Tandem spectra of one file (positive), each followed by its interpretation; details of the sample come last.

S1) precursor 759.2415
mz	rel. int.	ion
391.1153	100	C21H20NaO6+
392.1192	36
177.0558	15	C10H9O3+
572.1699	14	C32H28O10+•
369.1328	11
397.1116	9
145.0289	7	C9H5O2+
393.1317	7
572.6760	7
425.0912	6
Annotation?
Ion formula C42H40NaO12+; adduct and structure open. Class: Diarylheptanoids. (p = 0.99). RT = 5.1 min

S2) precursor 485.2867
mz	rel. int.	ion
313.2742	100	C19H37O3+ (C3H9O6P lost)
314.2772	19
449.2677	7	C22H42O7P+ (2 H2O lost)
419.1800	7
393.2400	5
247.0589	4
467.2785	4
315.2807	4
401.1692	3
162.1183	3
What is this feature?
C22H45O9P, [M+H]+: LPG 16:0 or an isomer (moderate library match). Branching and the place of the chain on the backbone are not determined. Belongs to lysophosphatidylglycerol. RT = 5.5 min

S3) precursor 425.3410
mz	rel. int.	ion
111.0802	100	C7H11O+
425.3429	86	C29H45O2+ (precursor)
367.3000	70	C26H39O+ (C3H6O lost)
161.1317	30	C12H17+
407.3315	25	C29H43O+ (H2O lost)
395.3285	22
219.1723	21
149.1355	16
201.1633	13	C15H21+
149.0953	12	C10H13O+
Which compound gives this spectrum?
Ion formula C29H45O2+; adduct and structure open. (p = 0.97). RT = 6.4 min

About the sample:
Organism or sample type: Homo sapiens
Acquired on: maXis impact HD
Study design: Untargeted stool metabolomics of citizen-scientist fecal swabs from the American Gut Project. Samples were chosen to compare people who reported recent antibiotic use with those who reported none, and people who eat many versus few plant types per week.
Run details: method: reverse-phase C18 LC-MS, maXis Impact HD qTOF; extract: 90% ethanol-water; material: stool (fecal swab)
Title: American Gut Phase 1 - Metabolomics
Tags: human, stool, fecal, metabolome
Repository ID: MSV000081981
